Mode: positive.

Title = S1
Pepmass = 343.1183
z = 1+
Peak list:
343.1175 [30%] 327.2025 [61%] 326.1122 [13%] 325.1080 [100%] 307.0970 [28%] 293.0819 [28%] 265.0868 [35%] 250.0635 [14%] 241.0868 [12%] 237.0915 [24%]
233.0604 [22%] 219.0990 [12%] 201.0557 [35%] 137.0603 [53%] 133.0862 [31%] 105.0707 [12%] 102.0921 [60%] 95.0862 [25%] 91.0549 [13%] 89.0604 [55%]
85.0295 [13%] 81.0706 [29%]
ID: Ion C19H19O6+, likely [M+H]+ of C19H18O6; structure open. Observed at 625 s.
Annotated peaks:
  81.0706 C6H9+
  85.0295 C4H5O2+
  89.0604 C4H9O2+
  91.0549 C7H7+
  95.0862 C7H11+
  105.0707 C8H9+
  137.0603 C8H9O2+
  201.0557 C12H9O3+ (C7H10O3 lost)
  233.0604 C16H9O2+ (C3H10O4 lost)
  237.0915 C16H13O2+ (C3H6O4 lost)
  241.0868 C15H13O3+ (C4H6O3 lost)
  250.0635 C16H10O3+•
  265.0868 C17H13O3+ (C2H6O3 lost)
  293.0819 C18H13O4+ (CH6O2 lost)
  325.1080 C19H17O5+ (H2O lost)
  343.1175 C19H19O6+ (precursor)

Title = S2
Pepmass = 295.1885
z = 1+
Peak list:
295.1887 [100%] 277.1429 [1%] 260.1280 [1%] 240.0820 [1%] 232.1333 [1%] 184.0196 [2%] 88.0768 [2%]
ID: No annotation. Observed at 643 s.

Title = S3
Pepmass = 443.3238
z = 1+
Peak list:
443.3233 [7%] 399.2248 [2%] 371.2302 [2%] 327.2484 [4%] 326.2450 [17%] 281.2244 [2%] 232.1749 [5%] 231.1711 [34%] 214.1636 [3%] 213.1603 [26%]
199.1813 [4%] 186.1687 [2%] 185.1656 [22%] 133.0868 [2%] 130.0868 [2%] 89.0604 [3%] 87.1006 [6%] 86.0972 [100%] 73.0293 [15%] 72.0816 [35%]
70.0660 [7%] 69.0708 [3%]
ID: Ion C22H43N4O5+, likely [M+H]+ of C22H42N4O5; structure open. Observed at 636 s.
Annotated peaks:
  70.0660 C4H8N+
  72.0816 C4H10N+
  73.0293 C3H5O2+
  86.0972 C5H12N+
  185.1656 C10H21N2O+
  213.1603 C11H21N2O2+
  231.1711 C11H23N2O3+
  326.2450 C17H32N3O3+ (C5H11NO2 lost)
  443.3233 C22H43N4O5+ (precursor)
Chance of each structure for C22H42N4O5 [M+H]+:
  CC(C)CC(NC(=O)C(NC(=O)C(CC(C)C)NC(=O)C(N)C(C)C)C(C)C)C(=O)O (11%)
  not listed (89%)

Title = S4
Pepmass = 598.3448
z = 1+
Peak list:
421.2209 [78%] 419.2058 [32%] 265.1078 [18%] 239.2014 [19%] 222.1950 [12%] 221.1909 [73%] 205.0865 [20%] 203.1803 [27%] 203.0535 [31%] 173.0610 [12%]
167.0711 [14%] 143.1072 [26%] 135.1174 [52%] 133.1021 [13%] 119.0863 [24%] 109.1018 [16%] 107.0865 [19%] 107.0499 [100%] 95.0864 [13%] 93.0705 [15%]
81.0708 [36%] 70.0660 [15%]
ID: Ion C27H52NO13+, likely [M+NH4]+ of C27H48O13; structure open. Observed at 637 s.
Annotated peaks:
  81.0708 C6H9+
  93.0705 C7H9+
  95.0864 C7H11+
  107.0499 C7H7O+
  107.0865 C8H11+
  109.1018 C8H13+
  119.0863 C9H11+
  133.1021 C10H13+
  135.1174 C10H15+
  143.1072 C8H15O2+
  167.0711 C9H11O3+
  173.0610 C11H9O2+
  203.1803 C15H23+
  205.0865 C12H13O3+
  221.1909 C15H25O+
  239.2014 C15H27O2+
  265.1078 C14H17O5+

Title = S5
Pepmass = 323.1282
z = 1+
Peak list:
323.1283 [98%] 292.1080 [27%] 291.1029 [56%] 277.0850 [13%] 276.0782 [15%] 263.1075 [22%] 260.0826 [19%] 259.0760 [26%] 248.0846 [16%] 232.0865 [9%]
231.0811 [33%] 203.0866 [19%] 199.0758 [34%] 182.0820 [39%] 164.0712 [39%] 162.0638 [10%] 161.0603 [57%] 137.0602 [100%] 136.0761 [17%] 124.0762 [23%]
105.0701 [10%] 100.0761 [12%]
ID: Composition C20H19O4+; not identified further. Observed at 621 s.
Annotated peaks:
  105.0701 C8H9+
  137.0602 C8H9O2+ (C12H10O2 lost)
  161.0603 C10H9O2+ (C10H10O2 lost)
  199.0758 C13H11O2+ (C7H8O2 lost)
  203.0866 C16H11+ (C4H8O4 lost)
  231.0811 C17H11O+ (C3H8O3 lost)
  248.0846 C17H12O2+•
  259.0760 C18H11O2+ (C2H8O2 lost)
  263.1075 C18H15O2+ (C2H4O2 lost)
  291.1029 C19H15O3+ (CH4O lost)
  323.1283 C20H19O4+ (precursor)

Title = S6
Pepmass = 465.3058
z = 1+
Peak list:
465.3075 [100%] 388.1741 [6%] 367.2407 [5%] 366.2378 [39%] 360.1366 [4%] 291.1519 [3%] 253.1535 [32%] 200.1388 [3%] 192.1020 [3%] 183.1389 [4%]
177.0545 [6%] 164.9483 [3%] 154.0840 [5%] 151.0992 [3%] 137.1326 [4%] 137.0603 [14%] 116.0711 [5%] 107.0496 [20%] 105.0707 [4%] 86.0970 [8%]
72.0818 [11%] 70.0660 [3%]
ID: Ion C22H42N4NaO5+, likely [M+Na]+ of C22H42N4O5; structure open. Observed at 637 s.
Annotated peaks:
  70.0660 C4H8N+
  72.0818 C4H10N+
  86.0970 C5H12N+
  105.0707 C8H9+
  107.0496 C7H7O+
  116.0711 C5H10NO2+
  137.0603 C8H9O2+
  137.1326 C10H17+
  151.0992 C7H11N4+
  177.0545 C8H7N3O2+•
  183.1389 C11H19O2+
  200.1388 C7H19N3NaO2+
  253.1535 C11H22N2NaO3+
  366.2378 C17H33N3NaO4+ (C5H9NO lost)
  465.3075 C22H42N4NaO5+ (precursor)

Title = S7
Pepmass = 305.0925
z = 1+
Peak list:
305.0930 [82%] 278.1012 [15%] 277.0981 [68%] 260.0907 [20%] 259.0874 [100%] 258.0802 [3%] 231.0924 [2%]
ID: Ion C18H13N2O3+, likely [M+H]+ of C18H12N2O3; structure open. Observed at 651 s.
Annotated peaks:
  259.0874 C17H11N2O+ (CH2O2 lost)
  277.0981 C17H13N2O2+ (CO lost)
  305.0930 C18H13N2O3+ (precursor)
Chance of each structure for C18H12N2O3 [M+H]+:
  O=C(O)c1cc2c([nH]c3ccccc32)c(-c2ccc(O)cc2)n1 (47%)
  O=C(O)c1cc2c([nH]c3ccccc32)c(-c2cccc(O)c2)n1 (13%)
  6-phenoxy-9H-pyrido[3,4-b]indole-3-carboxylic acid, O=C(O)c1cc2c(cn1)[nH]c1ccc(Oc3ccccc3)cc12 (5%)
  not listed (35%)

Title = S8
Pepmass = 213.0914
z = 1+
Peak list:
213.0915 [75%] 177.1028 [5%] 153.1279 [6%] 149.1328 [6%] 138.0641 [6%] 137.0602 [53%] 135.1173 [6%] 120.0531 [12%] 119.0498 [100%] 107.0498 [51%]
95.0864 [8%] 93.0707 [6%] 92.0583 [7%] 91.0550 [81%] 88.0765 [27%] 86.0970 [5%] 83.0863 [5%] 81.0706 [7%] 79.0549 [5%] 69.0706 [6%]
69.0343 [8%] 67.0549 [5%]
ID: Composition C14H13O2+; not identified further. Observed at 640 s.
Annotated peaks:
  67.0549 C5H7+ (C9H6O2 lost)
  69.0343 C4H5O+ (C10H8O lost)
  79.0549 C6H7+ (C8H6O2 lost)
  81.0706 C6H9+ (C8H4O2 lost)
  91.0550 C7H7+ (C7H6O2 lost)
  93.0707 C7H9+ (C7H4O2 lost)
  107.0498 C7H7O+ (C7H6O lost)
  119.0498 C8H7O+ (C6H6O lost)
  137.0602 C8H9O2+ (C6H4 lost)
  213.0915 C14H13O2+ (precursor)

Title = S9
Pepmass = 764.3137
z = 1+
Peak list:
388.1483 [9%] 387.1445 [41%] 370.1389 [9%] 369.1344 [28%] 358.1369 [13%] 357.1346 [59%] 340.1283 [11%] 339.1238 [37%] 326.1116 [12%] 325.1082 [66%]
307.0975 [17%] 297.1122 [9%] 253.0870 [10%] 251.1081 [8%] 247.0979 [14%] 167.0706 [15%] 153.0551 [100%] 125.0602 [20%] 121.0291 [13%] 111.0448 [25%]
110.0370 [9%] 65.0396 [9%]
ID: Ion C37H50NO16+, likely [M+NH4]+ of C37H46O16; structure open. Observed at 655 s.
Annotated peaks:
  65.0396 C5H5+
  111.0448 C6H7O2+
  121.0291 C7H5O2+
  125.0602 C7H9O2+
  153.0551 C8H9O3+
  167.0706 C9H11O3+
  247.0979 C14H15O4+
  251.1081 C17H15O2+
  253.0870 C16H13O3+
  307.0975 C19H15O4+
  325.1082 C19H17O5+
  339.1238 C20H19O5+
  357.1346 C20H21O6+
  369.1344 C21H21O6+

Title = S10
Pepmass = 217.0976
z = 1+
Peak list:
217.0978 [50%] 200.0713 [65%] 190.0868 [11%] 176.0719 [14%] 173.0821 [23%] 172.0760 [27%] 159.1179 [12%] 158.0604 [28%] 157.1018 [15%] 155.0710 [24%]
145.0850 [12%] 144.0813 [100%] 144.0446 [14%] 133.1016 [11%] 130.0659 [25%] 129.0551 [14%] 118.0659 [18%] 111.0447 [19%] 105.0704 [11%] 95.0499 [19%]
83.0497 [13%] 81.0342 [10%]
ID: Tentative composition C12H13N2O2+. Observed at 641 s.
Annotated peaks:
  81.0342 C5H5O+ (C7H8N2O lost)
  83.0497 C5H7O+ (C7H6N2O lost)
  95.0499 C6H7O+ (C6H6N2O lost)
  105.0704 C8H9+ (C4H4N2O2 lost)
  111.0447 C6H7O2+ (C6H6N2 lost)
  118.0659 C8H8N+ (C4H5NO2 lost)
  130.0659 C9H8N+ (C3H5NO2 lost)
  133.1016 C10H13+ (C2N2O2 lost)
  144.0446 C9H6NO+ (C3H7NO lost)
  144.0813 C10H10N+ (C2H3NO2 lost)
  158.0604 C10H8NO+ (C2H5NO lost)
  172.0760 C11H10NO+ (CH3NO lost)
  176.0719 C10H10NO2+ (C2H3N lost)
  190.0868 C11H12NO2+ (HCN lost)
  200.0713 C12H10NO2+ (NH3 lost)
  217.0978 C12H13N2O2+ (precursor)

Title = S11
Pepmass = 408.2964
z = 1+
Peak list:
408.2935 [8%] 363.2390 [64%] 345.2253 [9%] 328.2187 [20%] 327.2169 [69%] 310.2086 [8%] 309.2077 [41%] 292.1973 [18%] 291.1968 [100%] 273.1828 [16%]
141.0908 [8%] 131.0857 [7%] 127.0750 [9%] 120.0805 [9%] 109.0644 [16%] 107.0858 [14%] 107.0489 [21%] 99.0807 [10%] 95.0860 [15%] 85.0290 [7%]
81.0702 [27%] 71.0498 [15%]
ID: Ion C20H42NO7+, likely [M+NH4]+ of C20H38O7; structure open. Observed at 647 s.
Annotated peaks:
  71.0498 C4H7O+
  81.0702 C6H9+
  85.0290 C4H5O2+
  95.0860 C7H11+
  99.0807 C6H11O+
  107.0489 C7H7O+
  107.0858 C8H11+
  131.0857 C10H11+
  291.1968 C18H27O3+ (C2H15NO4 lost)
  309.2077 C18H29O4+ (C2H13NO3 lost)
  363.2390 C18H35O7+ (C2H7N lost)
  408.2935 C20H42NO7+ (precursor)

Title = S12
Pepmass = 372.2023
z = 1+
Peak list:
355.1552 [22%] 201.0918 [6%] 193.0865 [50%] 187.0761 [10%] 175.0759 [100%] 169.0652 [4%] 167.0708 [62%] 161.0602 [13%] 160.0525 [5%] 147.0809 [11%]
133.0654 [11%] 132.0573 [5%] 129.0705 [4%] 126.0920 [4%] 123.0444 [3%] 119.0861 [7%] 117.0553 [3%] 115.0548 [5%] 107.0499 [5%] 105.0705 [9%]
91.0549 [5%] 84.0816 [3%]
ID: Ion C18H30NO7+, likely [M+NH4]+ of C18H26O7; structure open. Observed at 665 s.
Annotated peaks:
  91.0549 C7H7+
  105.0705 C8H9+
  107.0499 C7H7O+
  115.0548 C9H7+
  119.0861 C9H11+
  133.0654 C9H9O+
  147.0809 C10H11O+
  161.0602 C10H9O2+
  167.0708 C9H11O3+
  175.0759 C11H11O2+ (C7H19NO5 lost)
  187.0761 C12H11O2+ (C6H19NO5 lost)
  193.0865 C11H13O3+ (C7H17NO4 lost)
  201.0918 C13H13O2+ (C5H17NO5 lost)

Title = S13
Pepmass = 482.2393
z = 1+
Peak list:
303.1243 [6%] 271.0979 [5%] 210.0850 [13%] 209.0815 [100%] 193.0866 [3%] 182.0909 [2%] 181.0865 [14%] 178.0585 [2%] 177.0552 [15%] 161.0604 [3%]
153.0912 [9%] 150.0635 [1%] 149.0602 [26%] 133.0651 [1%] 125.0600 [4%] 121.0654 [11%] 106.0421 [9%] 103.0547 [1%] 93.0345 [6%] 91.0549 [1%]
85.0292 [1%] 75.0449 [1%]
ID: Ion C24H36NO9+, likely [M+NH4]+ of C24H32O9; structure open. Observed at 645 s.
Annotated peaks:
  93.0345 C6H5O+
  121.0654 C8H9O+
  125.0600 C7H9O2+
  149.0602 C9H9O2+
  153.0912 C9H13O2+
  177.0552 C10H9O3+
  181.0865 C10H13O3+
  209.0815 C11H13O4+
  303.1243 C17H19O5+ (C7H17NO4 lost)

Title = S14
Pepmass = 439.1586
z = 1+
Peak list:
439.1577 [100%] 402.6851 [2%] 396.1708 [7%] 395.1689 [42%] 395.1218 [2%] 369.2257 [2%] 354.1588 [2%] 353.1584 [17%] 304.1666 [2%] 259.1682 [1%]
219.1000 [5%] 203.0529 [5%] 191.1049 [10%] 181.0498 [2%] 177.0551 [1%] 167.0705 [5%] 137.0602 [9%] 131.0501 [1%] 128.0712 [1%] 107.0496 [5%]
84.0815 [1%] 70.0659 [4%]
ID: Ion C19H28NaO10+, likely [M+Na]+ of C19H28O10; structure open. Observed at 665 s.
Annotated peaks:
  107.0496 C7H7O+
  137.0602 C8H9O2+
  167.0705 C9H11O3+
  181.0498 C9H9O4+
  191.1049 C10H16NaO2+
  203.0529 C6H12NaO6+
  219.1000 C11H16NaO3+
  353.1584 C16H26NaO7+ (C3H2O3 lost)
  395.1689 C18H28NaO8+ (CO2 lost)
  439.1577 C19H28NaO10+ (precursor)

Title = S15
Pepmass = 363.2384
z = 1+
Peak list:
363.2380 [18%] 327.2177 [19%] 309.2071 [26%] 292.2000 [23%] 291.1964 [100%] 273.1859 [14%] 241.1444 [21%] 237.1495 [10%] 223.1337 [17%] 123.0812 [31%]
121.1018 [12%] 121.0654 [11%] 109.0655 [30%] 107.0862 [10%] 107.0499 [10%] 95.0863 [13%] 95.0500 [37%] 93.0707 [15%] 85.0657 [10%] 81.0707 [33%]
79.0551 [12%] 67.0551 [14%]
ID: Ion C18H35O7+, likely [M+H]+ of C18H34O7; structure open. Observed at 673 s.
Annotated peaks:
  67.0551 C5H7+
  79.0551 C6H7+
  81.0707 C6H9+
  85.0657 C5H9O+
  93.0707 C7H9+
  95.0500 C6H7O+
  95.0863 C7H11+
  107.0499 C7H7O+
  107.0862 C8H11+
  109.0655 C7H9O+
  121.0654 C8H9O+
  121.1018 C9H13+
  123.0812 C8H11O+
  273.1859 C18H25O2+ (H10O5 lost)
  291.1964 C18H27O3+ (H8O4 lost)
  309.2071 C18H29O4+ (3 H2O lost)
  327.2177 C18H31O5+ (2 H2O lost)
  363.2380 C18H35O7+ (precursor)

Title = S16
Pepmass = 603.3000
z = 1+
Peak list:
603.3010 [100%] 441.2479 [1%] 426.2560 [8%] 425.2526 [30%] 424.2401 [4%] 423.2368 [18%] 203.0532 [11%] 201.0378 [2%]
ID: Ion C27H48NaO13+, likely [M+Na]+ of C27H48O13; structure open. Observed at 636 s.
Annotated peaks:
  201.0378 C6H10NaO6+
  203.0532 C6H12NaO6+
  423.2368 C21H36NaO7+ (C6H12O6 lost)
  425.2526 C21H38NaO7+ (C6H10O6 lost)
  441.2479 C21H38NaO8+ (C6H10O5 lost)
  603.3010 C27H48NaO13+ (precursor)
Chance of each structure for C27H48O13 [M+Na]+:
  C=CC(C)(CCC=C(C)CCC(OC1OC(CO)C(O)C(O)C1O)C(C)(C)O)OC1OC(CO)C(O)C(O)C1O (in silico) (13%)
  C=CC(C)(CCC=C(C)CCC(O)C(C)(C)OC1OC(CO)C(O)C(O)C1O)OC1OC(CO)C(O)C(O)C1O (in silico) (5%)
  not listed (82%)

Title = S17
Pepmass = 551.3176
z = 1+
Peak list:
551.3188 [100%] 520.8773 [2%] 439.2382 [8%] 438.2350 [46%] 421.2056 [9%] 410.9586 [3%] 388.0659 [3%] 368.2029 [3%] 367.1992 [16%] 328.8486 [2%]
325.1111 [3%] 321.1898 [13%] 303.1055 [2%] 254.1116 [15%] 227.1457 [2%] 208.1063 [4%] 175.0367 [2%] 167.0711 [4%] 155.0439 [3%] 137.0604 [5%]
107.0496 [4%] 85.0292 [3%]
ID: Ion C24H44N6NaO7+, likely [M+Na]+ of C24H44N6O7; structure open. Likely class: Carboxylic acids and derivatives. Another ion of the same compound would help confirm this. Observed at 628 s.
Annotated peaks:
  85.0292 C4H5O2+
  107.0496 C7H7O+
  137.0604 C8H9O2+
  155.0439 C4H8N2NaO3+
  167.0711 C9H11O3+
  208.1063 C8H15N3NaO2+
  321.1898 C11H25N6O5+
  367.1992 C17H27N4O5+ (C7H17N2NaO2 lost)
  438.2350 C18H33N5NaO6+ (C6H11NO lost)
  551.3188 C24H44N6NaO7+ (precursor)

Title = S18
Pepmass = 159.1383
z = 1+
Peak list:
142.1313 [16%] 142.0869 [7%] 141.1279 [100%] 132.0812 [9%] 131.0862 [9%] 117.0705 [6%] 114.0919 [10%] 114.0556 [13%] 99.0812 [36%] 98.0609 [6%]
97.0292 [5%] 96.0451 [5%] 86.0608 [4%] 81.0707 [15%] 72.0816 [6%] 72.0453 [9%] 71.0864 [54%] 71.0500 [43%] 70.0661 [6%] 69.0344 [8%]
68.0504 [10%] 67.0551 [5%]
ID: Ion C9H19O2+, likely [M+H]+ of C9H18O2; structure open. Observed at 662 s.
Annotated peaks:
  67.0551 C5H7+ (C4H12O2 lost)
  69.0344 C4H5O+ (C5H14O lost)
  71.0500 C4H7O+ (C5H12O lost)
  71.0864 C5H11+ (C4H8O2 lost)
  81.0707 C6H9+ (C3H10O2 lost)
  99.0812 C6H11O+ (C3H8O lost)
  141.1279 C9H17O+ (H2O lost)
Chance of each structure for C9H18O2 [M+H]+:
  1-hydroxynonan-4-one, CCCCCC(=O)CCCO (19%)
  not listed (81%)

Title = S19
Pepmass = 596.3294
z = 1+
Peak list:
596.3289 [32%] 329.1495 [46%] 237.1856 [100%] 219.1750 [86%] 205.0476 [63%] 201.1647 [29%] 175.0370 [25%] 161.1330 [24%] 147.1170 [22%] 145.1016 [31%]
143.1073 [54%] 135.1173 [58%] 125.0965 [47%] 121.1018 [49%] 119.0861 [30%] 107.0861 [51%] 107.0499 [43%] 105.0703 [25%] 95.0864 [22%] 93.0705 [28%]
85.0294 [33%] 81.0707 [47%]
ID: Composition C27H50NO13+; not identified further. Observed at 662 s.
Annotated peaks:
  81.0707 C6H9+
  85.0294 C4H5O2+
  93.0705 C7H9+
  95.0864 C7H11+
  105.0703 C8H9+
  107.0499 C7H7O+
  107.0861 C8H11+
  119.0861 C9H11+
  121.1018 C9H13+
  125.0965 C8H13O+
  135.1173 C10H15+
  143.1073 C8H15O2+
  145.1016 C11H13+
  147.1170 C11H15+
  161.1330 C12H17+
  201.1647 C15H21+
  219.1750 C15H23O+
  237.1856 C15H25O2+
  329.1495 C15H23NO7+•
  596.3289 C27H50NO13+ (precursor)

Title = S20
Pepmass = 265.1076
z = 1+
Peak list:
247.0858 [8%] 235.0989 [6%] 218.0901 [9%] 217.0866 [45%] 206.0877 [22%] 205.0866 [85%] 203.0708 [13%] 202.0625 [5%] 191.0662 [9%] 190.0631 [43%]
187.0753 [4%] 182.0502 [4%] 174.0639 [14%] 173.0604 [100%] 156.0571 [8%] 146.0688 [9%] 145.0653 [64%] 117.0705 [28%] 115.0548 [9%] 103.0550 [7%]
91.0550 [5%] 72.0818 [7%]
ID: Not annotated. Observed at 631 s.

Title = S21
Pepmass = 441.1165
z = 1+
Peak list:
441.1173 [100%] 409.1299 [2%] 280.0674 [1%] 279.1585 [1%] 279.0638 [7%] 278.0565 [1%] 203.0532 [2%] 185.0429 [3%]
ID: Ion C21H22NaO9+, likely [M+Na]+ of C21H22O9; structure open. Observed at 674 s.
Annotated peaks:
  185.0429 C6H10NaO5+
  203.0532 C6H12NaO6+
  278.0565 C15H11NaO4+•
  279.0638 C15H12NaO4+ (C6H10O5 lost)
  441.1173 C21H22NaO9+ (precursor)
Chance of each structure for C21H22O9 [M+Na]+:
  Liquiritin, O=C1CC(c2ccc(OC3OC(CO)C(O)C(O)C3O)cc2)Oc2cc(O)ccc21 (19%)
  O=C(OC1OC(CO)C(O)C(O)C1O)c1c(O)cc(O)cc1C=Cc1ccccc1 (4%)
  not listed (77%)

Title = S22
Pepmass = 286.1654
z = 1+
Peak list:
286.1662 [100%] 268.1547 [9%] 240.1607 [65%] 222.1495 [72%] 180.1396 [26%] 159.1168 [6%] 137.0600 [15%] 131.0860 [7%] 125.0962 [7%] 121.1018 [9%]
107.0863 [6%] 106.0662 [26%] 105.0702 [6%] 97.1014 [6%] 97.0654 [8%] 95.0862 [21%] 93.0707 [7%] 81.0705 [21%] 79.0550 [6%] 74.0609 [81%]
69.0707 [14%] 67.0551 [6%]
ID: Composition C14H24NO5+; not identified further. Observed at 635 s.
Annotated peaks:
  67.0551 C5H7+
  69.0707 C5H9+
  74.0609 C3H8NO+
  79.0550 C6H7+
  81.0705 C6H9+
  93.0707 C7H9+ (C7H15NO5 lost)
  95.0862 C7H11+ (C7H13NO5 lost)
  97.0654 C6H9O+ (C8H15NO4 lost)
  97.1014 C7H13+ (C7H11NO5 lost)
  105.0702 C8H9+ (C6H15NO5 lost)
  106.0662 C7H8N+ (C7H16O5 lost)
  107.0863 C8H11+ (C6H13NO5 lost)
  121.1018 C9H13+ (C5H11NO5 lost)
  125.0962 C8H13O+ (C6H11NO4 lost)
  131.0860 C10H11+ (C4H13NO5 lost)
  137.0600 C8H9O2+ (C6H15NO3 lost)
  159.1168 C12H15+ (C2H9NO5 lost)
  180.1396 C11H18NO+ (C3H6O4 lost)
  222.1495 C13H20NO2+ (CH2O2 + H2O lost)
  240.1607 C13H22NO3+ (CH2O2 lost)
  286.1662 C14H24NO5+ (precursor)

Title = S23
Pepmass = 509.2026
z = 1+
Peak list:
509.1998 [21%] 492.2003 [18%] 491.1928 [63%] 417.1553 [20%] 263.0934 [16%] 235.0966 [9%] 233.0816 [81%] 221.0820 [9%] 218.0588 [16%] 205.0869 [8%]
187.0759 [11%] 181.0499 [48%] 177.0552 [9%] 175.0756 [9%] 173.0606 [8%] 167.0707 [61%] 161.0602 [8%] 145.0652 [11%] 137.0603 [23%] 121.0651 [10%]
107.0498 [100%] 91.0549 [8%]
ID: Ion C25H33O11+, likely [M+H]+ of C25H32O11; structure open. Observed at 669 s.
Annotated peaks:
  91.0549 C7H7+
  107.0498 C7H7O+
  121.0651 C8H9O+
  137.0603 C8H9O2+
  145.0652 C10H9O+
  161.0602 C10H9O2+
  167.0707 C9H11O3+
  173.0606 C11H9O2+
  175.0756 C11H11O2+
  177.0552 C10H9O3+
  181.0499 C9H9O4+
  187.0759 C12H11O2+
  205.0869 C12H13O3+
  218.0588 C12H10O4+•
  221.0820 C12H13O4+
  233.0816 C13H13O4+
  263.0934 C14H15O5+
  491.1928 C25H31O10+ (H2O lost)
  509.1998 C25H33O11+ (precursor)

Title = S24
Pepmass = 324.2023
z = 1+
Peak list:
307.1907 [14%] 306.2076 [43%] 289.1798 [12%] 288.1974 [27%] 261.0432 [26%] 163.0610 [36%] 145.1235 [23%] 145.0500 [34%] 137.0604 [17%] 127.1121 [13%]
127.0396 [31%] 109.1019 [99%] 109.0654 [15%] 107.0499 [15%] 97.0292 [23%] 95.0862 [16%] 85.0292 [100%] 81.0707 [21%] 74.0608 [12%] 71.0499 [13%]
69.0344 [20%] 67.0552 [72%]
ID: Ion C14H30NO7+, likely [M+NH4]+ of C14H26O7; structure open. Observed at 655 s.
Annotated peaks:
  67.0552 C5H7+
  69.0344 C4H5O+
  71.0499 C4H7O+
  81.0707 C6H9+
  85.0292 C4H5O2+
  95.0862 C7H11+
  97.0292 C5H5O2+
  107.0499 C7H7O+
  109.0654 C7H9O+
  109.1019 C8H13+
  127.0396 C6H7O3+ (C8H23NO4 lost)
  127.1121 C8H15O+ (C6H15NO6 lost)
  137.0604 C8H9O2+ (C6H21NO5 lost)
  145.0500 C6H9O4+ (C8H21NO3 lost)
  145.1235 C8H17O2+ (C6H13NO5 lost)
  163.0610 C6H11O5+ (C8H19NO2 lost)

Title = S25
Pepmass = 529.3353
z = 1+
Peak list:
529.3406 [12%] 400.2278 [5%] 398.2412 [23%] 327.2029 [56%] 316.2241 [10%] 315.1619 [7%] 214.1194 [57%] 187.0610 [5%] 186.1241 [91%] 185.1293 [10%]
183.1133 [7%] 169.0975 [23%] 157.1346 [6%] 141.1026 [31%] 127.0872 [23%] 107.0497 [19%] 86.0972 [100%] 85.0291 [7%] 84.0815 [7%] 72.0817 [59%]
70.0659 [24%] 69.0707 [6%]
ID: Ion C24H45N6O7+, likely [M+H]+ of C24H44N6O7; structure open. Likely class: Carboxylic acids and derivatives. Observed at 628 s.
Annotated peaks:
  69.0707 C5H9+
  70.0659 C4H8N+
  72.0817 C4H10N+
  84.0815 C5H10N+
  85.0291 C4H5O2+
  86.0972 C5H12N+
  107.0497 C7H7O+
  127.0872 C6H11N2O+
  141.1026 C7H13N2O+
  157.1346 C8H17N2O+
  169.0975 C8H13N2O2+
  183.1133 C9H15N2O2+
  185.1293 C9H17N2O2+
  186.1241 C8H16N3O2+
  187.0610 C8H11O5+
  214.1194 C9H16N3O3+
  316.2241 C15H30N3O4+
  398.2412 C18H32N5O5+ (C6H13NO2 lost)
  529.3406 C24H45N6O7+ (precursor)

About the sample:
Sample origin: Cyrtopodium glutiniferum
Mass spectrometer: Q Exactive Plus
Preparation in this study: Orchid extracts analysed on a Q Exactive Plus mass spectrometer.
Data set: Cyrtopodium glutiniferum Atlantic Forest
